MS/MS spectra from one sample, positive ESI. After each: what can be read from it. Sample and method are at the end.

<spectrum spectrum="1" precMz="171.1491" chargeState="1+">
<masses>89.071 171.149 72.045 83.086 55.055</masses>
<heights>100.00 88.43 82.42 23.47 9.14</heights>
<assignment>"C3H9N2O+ loss of C6H10" "C9H19N2O+ (precursor)" "C3H6NO+ loss of C6H13N" "C6H11+ loss of C3H8N2O" "C4H7+"</assignment>
</spectrum>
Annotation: Likely formula C9H18N2O ([M+H]+, ion C9H19N2O+). Estimated probability 0.90. RT = 7.2 min.
Candidates for C9H18N2O [M+H]+, with the chance of each: 3-Cyclohexyl-1,1-dimethylurea, CN(C)C(=O)NC1CCCCC1 0.28 | not listed 0.72

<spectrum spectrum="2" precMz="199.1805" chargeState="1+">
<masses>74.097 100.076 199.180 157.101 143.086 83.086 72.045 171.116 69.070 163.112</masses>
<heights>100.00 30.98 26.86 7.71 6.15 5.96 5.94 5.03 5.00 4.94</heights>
<assignment>"C4H12N+" "C5H10NO+ loss of C6H13N" "C11H23N2O+ (precursor)" "" "" "C6H11+" "C3H6NO+" "" "C5H9+" ""</assignment>
</spectrum>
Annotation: Likely formula C11H22N2O ([M+H]+, ion C11H23N2O+). Estimated probability 0.95. RT = 7.1 min.
Candidates for C11H22N2O [M+H]+, with the chance of each: 3-cyclohexyl-1,1-diethylurea, CCN(CC)C(=O)NC1CCCCC1 0.27 | not listed 0.73

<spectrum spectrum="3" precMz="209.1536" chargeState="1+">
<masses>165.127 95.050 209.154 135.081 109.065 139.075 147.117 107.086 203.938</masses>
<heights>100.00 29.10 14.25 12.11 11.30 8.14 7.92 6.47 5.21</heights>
<assignment>"C11H17O+ loss of C2H4O" "C6H7O+" "C13H21O2+ (precursor)" "C9H11O+ loss of C4H10O" "C7H9O+" "C8H11O2+ loss of C5H10" "C11H15+ loss of C2H6O2" "C8H11+" ""</assignment>
</spectrum>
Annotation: Composition C13H21O2+; not identified further. Estimated probability 0.99. RT = 7.2 min

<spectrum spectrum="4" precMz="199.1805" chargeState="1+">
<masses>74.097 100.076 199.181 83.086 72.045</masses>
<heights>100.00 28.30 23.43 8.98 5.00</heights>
<assignment>"C4H12N+" "C5H10NO+ loss of C6H13N" "C11H23N2O+ (precursor)" "C6H11+" "C3H6NO+"</assignment>
</spectrum>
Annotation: Likely formula C11H22N2O ([M+H]+, ion C11H23N2O+). Class: Organic carbonic acids and derivatives. Estimated probability 0.96. RT = 7.2 min.
Candidates for C11H22N2O [M+H]+, with the chance of each: 3-cyclohexyl-1,1-diethylurea, CCN(CC)C(=O)NC1CCCCC1 0.20 | not listed 0.80

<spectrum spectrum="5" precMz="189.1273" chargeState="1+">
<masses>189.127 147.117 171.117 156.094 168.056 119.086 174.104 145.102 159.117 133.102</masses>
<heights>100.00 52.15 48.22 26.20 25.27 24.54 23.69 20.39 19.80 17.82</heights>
<assignment>"C13H17O+ (precursor)" "C11H15+ loss of C2H2O" "C13H15+ loss of H2O" "C12H12+•" "" "C9H11+ loss of C4H6O" "C12H14O+•" "C11H13+ loss of C2H4O" "C12H15+ loss of CH2O" "C10H13+ loss of C3H4O"</assignment>
</spectrum>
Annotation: Composition C13H17O+; not identified further. Estimated probability 1.00. RT = 7.1 min

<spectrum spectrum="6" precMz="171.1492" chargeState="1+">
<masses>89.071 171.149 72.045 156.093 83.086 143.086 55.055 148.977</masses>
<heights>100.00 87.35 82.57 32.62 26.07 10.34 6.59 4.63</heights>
<assignment>"C3H9N2O+ loss of C6H10" "C9H19N2O+ (precursor)" "C3H6NO+ loss of C6H13N" "" "C6H11+ loss of C3H8N2O" "" "C4H7+" ""</assignment>
</spectrum>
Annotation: Likely formula C9H18N2O ([M+H]+, ion C9H19N2O+). Estimated probability 0.91. RT = 7.1 min.
Candidates for C9H18N2O [M+H]+, with the chance of each: 3-Cyclohexyl-1,1-dimethylurea, CN(C)C(=O)NC1CCCCC1 0.27 | not listed 0.73

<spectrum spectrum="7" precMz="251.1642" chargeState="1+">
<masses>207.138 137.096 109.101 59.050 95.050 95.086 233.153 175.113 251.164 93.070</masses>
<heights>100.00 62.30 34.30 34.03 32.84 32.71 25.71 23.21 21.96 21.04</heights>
<assignment>"C13H19O2+ loss of C2H4O" "C9H13O+" "C8H13+" "C3H7O+" "C6H7O+" "C7H11+" "" "C12H15O+ loss of C3H8O2" "C15H23O3+ (precursor)" "C7H9+"</assignment>
</spectrum>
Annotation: Composition C15H23O3+; not identified further. Estimated probability 1.00. RT = 7.2 min

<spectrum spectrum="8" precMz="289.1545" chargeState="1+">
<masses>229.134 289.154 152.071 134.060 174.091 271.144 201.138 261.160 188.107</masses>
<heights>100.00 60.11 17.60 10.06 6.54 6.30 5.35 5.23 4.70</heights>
<assignment>"C14H17N2O+ loss of C2H4O2" "C16H21N2O3+ (precursor)" "C8H10NO2+" "C8H8NO+" "C11H12NO+" "C16H19N2O2+ loss of H2O" "C13H17N2+ loss of C3H4O3" "C15H21N2O2+ loss of CO" "C12H14NO+"</assignment>
</spectrum>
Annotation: Composition C16H21N2O3+; not identified further. Estimated probability 1.00. RT = 7.2 min

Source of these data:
Species: Synechocystis sp. PCC 6803 substr. GT-T
Instrument: Q Exactive HF
Preparation in this study: Shaking flask cultures centrifuged; supernatant extracted by SPE, cell pellet extracted with 80% methanol; Q Exactive HF non-targeted LC-MS/MS.
Material: culture supernatant
Extract: solid phase extraction
Setting: shaking flask culture
Study: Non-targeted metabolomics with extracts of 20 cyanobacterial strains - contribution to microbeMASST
